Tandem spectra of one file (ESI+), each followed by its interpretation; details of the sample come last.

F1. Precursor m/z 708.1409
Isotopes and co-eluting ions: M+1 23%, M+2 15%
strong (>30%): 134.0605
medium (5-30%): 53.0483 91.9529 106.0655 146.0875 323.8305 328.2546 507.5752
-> Unknown. Observed at 277 s. CE 53.

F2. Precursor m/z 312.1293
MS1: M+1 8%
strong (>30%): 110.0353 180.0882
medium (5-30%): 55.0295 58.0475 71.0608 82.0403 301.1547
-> Level 3: C12H17N5O5 | [M+H]+ | N2,N2-Dimethylguanosine or isomer | C1(O)C(O)C(CO)OC1n1cnc2c(=O)nc(N(C)C)[nH]c21. Observed at 277 s. CE 53.
Peak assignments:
55.0295: C2H3N2+
71.0608: C3H7N2+
82.0403: C3H4N3+
110.0353: C4H4N3O+
180.0882: C7H10N5O+ (C5H8O4 lost)

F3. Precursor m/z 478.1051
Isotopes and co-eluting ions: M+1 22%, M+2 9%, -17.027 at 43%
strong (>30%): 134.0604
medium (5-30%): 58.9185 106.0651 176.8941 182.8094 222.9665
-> No annotation. Observed at 280 s. CE 53.

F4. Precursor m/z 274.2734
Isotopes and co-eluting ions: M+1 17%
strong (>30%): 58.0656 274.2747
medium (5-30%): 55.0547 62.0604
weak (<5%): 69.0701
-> The ion is C16H36NO2+. Observed at 283 s. CE 53.
Peak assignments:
55.0547: C4H7+
58.0656: C3H8N+
62.0604: C2H8NO+
69.0701: C5H9+
274.2747: C16H36NO2+ (precursor)

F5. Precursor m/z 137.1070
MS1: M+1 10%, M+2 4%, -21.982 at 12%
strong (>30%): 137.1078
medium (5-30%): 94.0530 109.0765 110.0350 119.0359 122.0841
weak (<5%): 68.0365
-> Likely formula C8H12N2 ([M+H]+, ion C8H13N2+). Observed at 287 s. CE 53.
Peak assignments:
94.0530: C5H6N2+•
109.0765: C6H9N2+ (C2H4 lost)
122.0841: C7H10N2+•
137.1078: C8H13N2+ (precursor)
Ranked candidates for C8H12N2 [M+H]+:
2,3-Diethylpyrazine, CCc1nccnc1CC, p=0.47
2,6-Diethylpyrazine, CCc1cncc(CC)n1, p=0.14
2,5-diethylpyrazine, CCc1cnc(CC)cn1, p=0.10
something else, p=0.29

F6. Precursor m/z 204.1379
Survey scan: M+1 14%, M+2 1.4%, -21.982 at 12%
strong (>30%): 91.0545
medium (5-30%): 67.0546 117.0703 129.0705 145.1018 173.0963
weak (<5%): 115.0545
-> The ion is C13H18NO+. Observed at 299 s. CE 53.
Peak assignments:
67.0546: C5H7+ (C8H11NO lost)
91.0545: C7H7+ (C6H11NO lost)
115.0545: C9H7+ (C4H11NO lost)
117.0703: C9H9+ (C4H9NO lost)
129.0705: C10H9+ (C3H9NO lost)
145.1018: C11H13+ (C2H5NO lost)
173.0963: C12H13O+ (CH5N lost)

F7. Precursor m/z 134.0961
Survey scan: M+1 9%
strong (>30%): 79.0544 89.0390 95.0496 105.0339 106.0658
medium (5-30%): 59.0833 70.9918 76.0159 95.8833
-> The ion is C9H12N+. Observed at 302 s. CE 53.
Peak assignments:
79.0544: C6H7+ (C3H5N lost)
89.0390: C7H5+ (C2H7N lost)
106.0658: C7H8N+ (C2H4 lost)
Ranked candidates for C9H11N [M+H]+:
1,2,3,4-Tetrahydroquinoline, c1ccc2c(c1)CCCN2, p=0.27
something else, p=0.73

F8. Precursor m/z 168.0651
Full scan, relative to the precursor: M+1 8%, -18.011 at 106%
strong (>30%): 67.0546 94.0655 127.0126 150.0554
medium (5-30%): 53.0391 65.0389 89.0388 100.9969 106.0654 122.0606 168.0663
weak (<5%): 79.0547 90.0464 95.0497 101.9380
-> Level 3: C8H9NO3 | [M+H]+ | Pyridoxal or isomer | Cc1ncc(CO)c(C=O)c1O. Observed at 302 s. CE 53.
Peak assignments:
53.0391: C4H5+ (C4H5NO3 lost)
65.0389: C5H5+ (C3H5NO3 lost)
67.0546: C5H7+ (C3H3NO3 lost)
79.0547: C6H7+ (C2H3NO3 lost)
94.0655: C6H8N+ (C2H2O3 lost)
95.0497: C6H7O+ (C2H3NO2 lost)
106.0654: C7H8N+ (CH2O3 lost)
122.0606: C7H8NO+ (CH2O2 lost)
150.0554: C8H8NO2+ (H2O lost)
168.0663: C8H10NO3+ (precursor)

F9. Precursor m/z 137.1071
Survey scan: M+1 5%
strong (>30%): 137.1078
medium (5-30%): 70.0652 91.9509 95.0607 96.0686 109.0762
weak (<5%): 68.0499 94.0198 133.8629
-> The ion is C8H13N2+. Observed at 309 s. CE 53.
Peak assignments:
68.0499: C4H6N+ (C4H7N lost)
70.0652: C4H8N+ (C4H5N lost)
95.0607: C5H7N2+ (C3H6 lost)
109.0762: C6H9N2+ (C2H4 lost)
137.1078: C8H13N2+ (precursor)

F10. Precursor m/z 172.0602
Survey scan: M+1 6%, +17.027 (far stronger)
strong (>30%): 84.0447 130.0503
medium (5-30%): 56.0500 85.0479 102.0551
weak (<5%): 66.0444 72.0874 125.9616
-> The ion is C7H10NO4+. Observed at 313 s. CE 53.
Peak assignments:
56.0500: C3H6N+ (C4H4O4 lost)
84.0447: C4H6NO+ (C3H4O3 lost)
102.0551: C4H8NO2+ (C3H2O2 lost)
130.0503: C5H8NO3+ (C2H2O lost)

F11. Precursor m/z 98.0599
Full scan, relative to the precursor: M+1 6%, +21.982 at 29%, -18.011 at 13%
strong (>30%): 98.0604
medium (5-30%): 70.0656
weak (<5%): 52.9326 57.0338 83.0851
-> The ion is C5H8NO+. Observed at 319 s. CE 53.
Peak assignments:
57.0338: C3H5O+ (C2H3N lost)
70.0656: C4H8N+ (CO lost)
98.0604: C5H8NO+ (precursor)

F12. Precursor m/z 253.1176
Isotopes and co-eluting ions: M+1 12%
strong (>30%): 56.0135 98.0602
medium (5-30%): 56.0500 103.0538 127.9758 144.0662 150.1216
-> Tentative composition C12H17N2O4+. Observed at 319 s. CE 53.
Peak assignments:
56.0135: C2H2NO+ (C10H15NO3 lost)
56.0500: C3H6N+ (C9H11NO4 lost)
98.0602: C5H8NO+ (C7H9NO3 lost)
103.0538: C8H7+ (C4H10N2O4 lost)
144.0662: C6H10NO3+ (C6H7NO lost)

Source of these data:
Organism: Rattus norvegicus
Instrument: Thermo Q Exactive Orbitrap
Time: 3 weeks treatment
Dose: 15 mg/kg/day
Health: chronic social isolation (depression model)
Material: serum
Treatment: fluoxetine
This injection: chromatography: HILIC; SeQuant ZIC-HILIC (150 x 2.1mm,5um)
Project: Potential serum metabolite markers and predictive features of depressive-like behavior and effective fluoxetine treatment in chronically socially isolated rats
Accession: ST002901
